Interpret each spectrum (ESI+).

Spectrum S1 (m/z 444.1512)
(409.1115,100) C19H21O10+ (loss of H2O + NH3) / (391.0981,61) / (363.1081,57) C18H19O8+ (loss of CH7NO3) / (427.1233,51) C19H23O11+ (loss of NH3)
(345.0970,47) C18H17O7+ (loss of CH9NO4) / (381.1194,44) C18H21O9+ (loss of CH5NO2) / (391.1478,43) C16H25NO10+• / (373.0918,39) C19H17O8+ (loss of H9NO3)
(345.1349,34) / (317.1023,32) C17H17O6+ (loss of C2H9NO5) / (271.0967,28) C16H15O4+ (loss of C3H11NO7) / (331.0818,27) C17H15O7+ (loss of C2H11NO4)
(349.0927,27) C17H17O8+ (loss of C2H9NO3) / (289.1068,26) C16H17O5+ (loss of C3H9NO6) / (363.1463,26) / (255.1028,25) C16H15O3+ (loss of C3H11NO8)
(303.0859,24) C16H15O6+ (loss of C3H11NO5) / (85.0287,24) C4H5O2+
Annotation: Ion formula C19H26NO11+; adduct and structure open. Estimated probability 1.00. Retention time: 177 s.

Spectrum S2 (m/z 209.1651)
(209.1649,100) C12H21N2O+ precursor / (100.1122,86) C6H14N+ (loss of C6H7NO) / (139.0867,26) C7H11N2O+ (loss of C5H10) / (83.0858,23) C6H11+ (loss of C6H10N2O)
(82.0654,15) C5H8N+ (loss of C7H13NO) / (110.0601,12) C6H8NO+ (loss of C6H13N) / (127.0866,11) C6H11N2O+ (loss of C6H10) / (191.1177,7)
(164.1073,7) C10H14NO+ (loss of C2H7N) / (192.1015,5) / (163.0759,4) / (128.0706,3)
(84.0810,3) / (150.0914,2) / (149.0712,2) / (135.0804,2)
(121.1013,2) / (149.0599,2)
Annotation: Ion formula C12H21N2O+; adduct and structure open. Estimated probability 1.00. Retention time: 178 s.

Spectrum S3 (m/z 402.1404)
(367.1027,100) C17H19O9+ (loss of H2O + NH3) / (349.0916,69) C17H17O8+ (loss of 2 H2O + NH3) / (321.0969,64) C16H17O7+ (loss of CH7NO3) / (339.1076,56) C16H19O8+ (loss of CH5NO2)
(349.1289,56) / (385.1086,48) / (367.1402,46) / (321.1334,43)
(303.1227,43) / (303.0857,39) C16H15O6+ (loss of CH9NO4) / (275.0913,35) C15H15O5+ (loss of C2H9NO5) / (293.1019,32) C15H17O6+ (loss of C2H7NO4)
(331.1179,27) / (259.0965,23) C15H15O4+ (loss of C2H9NO6) / (247.0970,20) C14H15O4+ (loss of C3H9NO6) / (203.1066,20) C13H15O2+ (loss of C4H9NO8)
(277.1072,20) C15H17O5+ (loss of C2H7NO5) / (289.0707,19) C15H13O6+ (loss of C2H11NO4)
Annotation: Likely formula C17H20O10 ([M+NH4]+, ion C17H24NO10+). Estimated probability 0.97. Retention time: 178 s.

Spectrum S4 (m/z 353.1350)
(353.1346,100) C16H21N2O7+ precursor / (335.1234,53) C16H19N2O6+ (loss of H2O) / (292.0816,38) C14H14NO6+ (loss of C2H7NO) / (321.1079,32) C15H17N2O6+ (loss of CH4O)
(335.0863,26) / (335.1600,21) / (307.1288,18) C15H19N2O5+ (loss of CH2O2) / (217.0996,16)
(336.1088,16) C16H18NO7+ (loss of NH3) / (289.1133,15) / (261.0864,15) C13H13N2O4+ (loss of C3H8O3) / (321.1454,14)
(220.0975,13) C12H14NO3+ (loss of C4H7NO4) / (317.1084,13) / (336.1456,13) / (309.1447,12) C15H21N2O5+ (loss of CO2)
(178.0861,10) C10H12NO2+ (loss of C6H9NO5) / (291.1344,10) C15H19N2O4+ (loss of CH2O3)
Annotation: Ion formula probably C16H21N2O7+. Estimated probability 0.88. Retention time: 178 s.

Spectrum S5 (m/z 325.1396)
(325.1401,100) C15H21N2O6+ precursor / (307.1283,50) C15H19N2O5+ (loss of H2O) / (308.1136,21) C15H18NO6+ (loss of NH3) / (279.1332,18) C14H19N2O4+ (loss of CH2O2)
(280.1170,16) C14H18NO5+ (loss of CH3NO) / (293.1135,15) C14H17N2O5+ (loss of CH4O) / (262.1079,11) C14H16NO4+ (loss of CH5NO2) / (261.1211,11)
(290.1024,11) C15H16NO5+ (loss of H2O + NH3) / (307.1653,10) / (265.1198,9) C13H17N2O4+ (loss of C2H4O2) / (124.0760,9) C7H10NO+
(263.1380,7) C14H19N2O3+ (loss of CH2O3) / (234.1121,7) C13H16NO3+ (loss of C2H5NO3) / (289.1142,7) / (173.0966,7) C12H13O+ (loss of C3H8N2O5)
(201.0914,7) C13H13O2+ (loss of C2H8N2O4) / (275.1022,7) C14H15N2O4+ (loss of CH6O2)
Annotation: Ion formula C15H21N2O6+; adduct and structure open. Estimated probability 1.00. Retention time: 179 s.

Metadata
Source given for the study: environmental samples
Acquired on: Q Exactive
Sample: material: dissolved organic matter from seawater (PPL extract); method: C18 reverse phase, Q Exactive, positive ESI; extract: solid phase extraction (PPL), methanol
Project: Lab ETNP 2017 and 2018
